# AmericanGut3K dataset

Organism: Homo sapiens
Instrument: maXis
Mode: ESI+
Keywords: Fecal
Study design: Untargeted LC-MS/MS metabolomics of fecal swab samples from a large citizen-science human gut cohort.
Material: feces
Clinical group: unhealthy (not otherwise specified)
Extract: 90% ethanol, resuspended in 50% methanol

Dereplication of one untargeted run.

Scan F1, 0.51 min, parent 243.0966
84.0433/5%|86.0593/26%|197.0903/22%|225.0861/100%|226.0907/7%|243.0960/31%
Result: Ion C10H15N2O5+, likely [M+H]+ of C10H14N2O5; structure open.
Peaks: 243.0960 precursor; 225.0861 C10H13N2O4+ loss of H2O; 86.0593 C4H8NO+; 84.0433 C4H6NO+
Structure candidates for C10H14N2O5 [M+H]+, most likely first: O=C(O)CCC1NC(=O)C2CC(O)CN2C1=O (in silico): 0.21; not listed: 0.79

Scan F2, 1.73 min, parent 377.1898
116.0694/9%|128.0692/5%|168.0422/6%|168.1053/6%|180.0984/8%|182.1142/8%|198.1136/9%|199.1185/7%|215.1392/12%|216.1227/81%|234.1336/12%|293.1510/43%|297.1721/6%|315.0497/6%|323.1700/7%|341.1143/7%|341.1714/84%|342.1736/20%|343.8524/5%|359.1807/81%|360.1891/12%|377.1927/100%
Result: Ion C16H29N2O8+, likely [M+H]+ of C16H28N2O8; structure open.
Peaks: 377.1927 precursor; 360.1891 C16H28N2O7+•; 359.1807 C16H27N2O7+ loss of H2O; 341.1714 C16H25N2O6+ loss of 2 H2O; 323.1700 C14H27O8+ loss of C2H2N2; 234.1336 C10H20NO5+; 216.1227 C10H18NO4+; 215.1392 C10H19N2O3+; 198.1136 C13H14N2+•; 116.0694 C5H10NO2+
Structure candidates for C16H28N2O8 [M+H]+, most likely first: CC(C)C(NCC(=O)C(O)C(O)C(O)CO)C(=O)N1CCCC1C(=O)O (in silico): 0.11; not listed: 0.89

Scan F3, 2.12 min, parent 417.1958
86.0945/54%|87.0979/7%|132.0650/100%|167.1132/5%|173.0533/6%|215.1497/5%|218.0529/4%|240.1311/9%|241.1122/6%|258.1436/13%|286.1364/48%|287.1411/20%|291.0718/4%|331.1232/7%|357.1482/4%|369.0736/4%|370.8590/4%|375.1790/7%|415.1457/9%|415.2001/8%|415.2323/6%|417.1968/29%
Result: Ion C17H29N4O8+, likely [M+H]+ of C17H28N4O8; structure open.
Peaks: 417.1968 precursor; 331.1232 C12H19N4O7+ loss of C5H10O; 258.1436 C11H20N3O4+; 241.1122 C6H17N4O6+; 215.1497 C9H19N4O2+; 167.1132 C4H15N4O3+; 132.0650 C5H10NO3+
Structure candidates for C17H28N4O8 [M+H]+, most likely first: CCC(C)C(NC(=O)C(CC(=O)O)NC(=O)CN)C(=O)N1CC(O)CC1C(=O)O (in silico): 0.07; CC(C)CC(NC(=O)CNC(=O)C(N)CC(=O)O)C(=O)N1CC(O)CC1C(=O)O (in silico): 0.07; CCC(C)C(NC(=O)CNC(=O)C(N)CC(=O)O)C(=O)N1CC(O)CC1C(=O)O (in silico): 0.04; not listed: 0.82

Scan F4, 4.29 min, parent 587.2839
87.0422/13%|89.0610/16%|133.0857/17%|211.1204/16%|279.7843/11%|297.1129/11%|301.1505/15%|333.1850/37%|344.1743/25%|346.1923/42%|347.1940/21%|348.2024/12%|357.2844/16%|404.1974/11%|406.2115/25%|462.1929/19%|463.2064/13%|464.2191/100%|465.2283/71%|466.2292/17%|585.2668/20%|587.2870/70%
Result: Ion C33H39N4O6+, likely [M+H]+ of C33H38N4O6; structure open.
Peaks: 587.2870 precursor; 463.2064 C26H29N3O5+•; 406.2115 C24H28N3O3+; 348.2024 C19H28N2O4+•; 344.1743 C22H22N3O+; 333.1850 C23H25O2+; 301.1505 C12H21N4O5+; 211.1204 C11H17NO3+•
Structure candidates for C33H38N4O6 [M+H]+, most likely first: C=CC1=C(C)C(Cc2[nH]c(C=c3[nH]c(=CC4=NC(=O)C(C)C4=CC)c(C)c3CCC(=O)O)c(CCC(=O)O)c2C)NC1=O: 0.46; not listed: 0.54

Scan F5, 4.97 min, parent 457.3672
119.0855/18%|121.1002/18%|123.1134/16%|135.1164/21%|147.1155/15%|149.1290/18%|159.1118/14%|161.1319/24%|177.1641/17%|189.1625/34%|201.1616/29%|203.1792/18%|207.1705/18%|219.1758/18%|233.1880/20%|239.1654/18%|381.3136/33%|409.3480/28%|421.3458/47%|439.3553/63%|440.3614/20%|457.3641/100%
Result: Ion formula C30H49O3+; adduct and structure open.
Peaks: 457.3641 precursor; 439.3553 C30H47O2+ loss of H2O; 421.3458 C30H45O+ loss of 2 H2O; 409.3480 C29H45O+ loss of CH4O2; 381.3136 C27H41O+ loss of C3H8O2; 233.1880 C16H25O+; 203.1792 C15H23+; 189.1625 C14H21+; 177.1641 C13H21+; 161.1319 C12H17+; 147.1155 C11H15+; 135.1164 C10H15+; 121.1002 C9H13+; 119.0855 C9H11+

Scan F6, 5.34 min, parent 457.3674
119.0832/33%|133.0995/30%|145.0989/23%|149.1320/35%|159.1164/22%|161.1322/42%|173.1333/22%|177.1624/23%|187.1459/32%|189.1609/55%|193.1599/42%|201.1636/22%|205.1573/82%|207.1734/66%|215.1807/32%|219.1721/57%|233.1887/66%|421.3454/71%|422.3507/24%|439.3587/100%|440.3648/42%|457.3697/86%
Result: Ion formula C30H49O3+; adduct and structure open. May be an in-source fragment.
Peaks: 457.3697 precursor; 439.3587 C30H47O2+ loss of H2O; 421.3454 C30H45O+ loss of 2 H2O; 233.1887 C16H25O+; 207.1734 C14H23O+; 205.1573 C14H21O+; 201.1636 C15H21+; 177.1624 C13H21+; 161.1322 C12H17+; 159.1164 C12H15+; 149.1320 C11H17+

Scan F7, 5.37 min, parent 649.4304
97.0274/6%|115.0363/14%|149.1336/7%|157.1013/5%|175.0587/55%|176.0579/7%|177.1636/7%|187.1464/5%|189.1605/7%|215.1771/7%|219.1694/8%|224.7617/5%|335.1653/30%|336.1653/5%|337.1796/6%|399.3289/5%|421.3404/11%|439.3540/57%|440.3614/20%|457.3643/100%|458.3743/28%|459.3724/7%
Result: Ion C37H61O9+, likely [M+H]+ of C37H60O9; structure open.
Peaks: 458.3743 C30H50O3+•; 457.3643 C30H49O3+; 440.3614 C30H48O2+•; 439.3540 C30H47O2+; 337.1796 C22H25O3+; 335.1653 C22H23O3+; 177.1636 C13H21+; 175.0587 C7H11O5+; 157.1013 C12H13+; 97.0274 C5H5O2+
Structure candidates for C37H60O9 [M+H]+, most likely first: CC(=O)OC1C(O)COC(OC2CCC3(C)C(CCC4(C)C3CC=C3C5CC(C)(CO)CC(O)C5(C)CCC34C)C2(C)CO)C1O (in silico): 0.08; CC(=O)OC1C(O)COC(OC2C(O)C(C)(C)CC3C4=CCC5C6(C)CCC(O)C(C)(CO)C6CCC5(C)C4(C)CCC32C)C1O (in silico): 0.05; not listed: 0.87

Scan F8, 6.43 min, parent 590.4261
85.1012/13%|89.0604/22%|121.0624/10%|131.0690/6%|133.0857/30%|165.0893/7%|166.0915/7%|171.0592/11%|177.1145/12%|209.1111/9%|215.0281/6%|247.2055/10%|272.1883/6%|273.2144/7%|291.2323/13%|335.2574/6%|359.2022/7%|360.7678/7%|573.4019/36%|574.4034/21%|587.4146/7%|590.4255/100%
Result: Ion formula C31H60NO9+; adduct and structure open. Class: Phenol ethers.
Peaks: 590.4255 precursor; 573.4019 C31H57O9+ loss of NH3; 291.2323 C19H31O2+; 247.2055 C17H27O+; 131.0690 C6H11O3+; 85.1012 C6H13+

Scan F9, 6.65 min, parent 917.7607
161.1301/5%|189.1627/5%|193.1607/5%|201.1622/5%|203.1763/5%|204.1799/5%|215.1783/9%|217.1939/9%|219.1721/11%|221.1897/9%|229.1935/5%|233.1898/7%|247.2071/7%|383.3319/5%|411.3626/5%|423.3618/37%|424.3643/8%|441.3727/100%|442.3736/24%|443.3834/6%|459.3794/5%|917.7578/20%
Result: Ion formula C60H101O6+; adduct and structure open.
Peaks: 917.7578 precursor; 459.3794 C30H51O3+; 441.3727 C30H49O2+; 423.3618 C30H47O+; 411.3626 C29H47O+; 383.3319 C27H43O+; 233.1898 C16H25O+; 229.1935 C17H25+; 221.1897 C15H25O+; 217.1939 C16H25+; 215.1783 C16H23+; 201.1622 C15H21+; 189.1627 C14H21+

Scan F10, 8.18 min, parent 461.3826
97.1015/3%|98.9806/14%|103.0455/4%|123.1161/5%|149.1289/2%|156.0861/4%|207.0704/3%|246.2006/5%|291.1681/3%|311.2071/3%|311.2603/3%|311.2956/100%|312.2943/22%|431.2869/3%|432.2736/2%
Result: Ion C26H53O6+, likely [M+H]+ of C26H52O6; structure open. Class: Fatty Acyls.
Peaks: 311.2956 C20H39O2+; 123.1161 C9H15+
Structure candidates for C26H52O6 [M+H]+, most likely first: 2-[2-[2-(2-hydroxyethoxy)ethoxy]ethoxy]ethyl octadecanoate, CCCCCCCCCCCCCCCCCC(=O)OCCOCCOCCOCCO: 0.30; not listed: 0.70
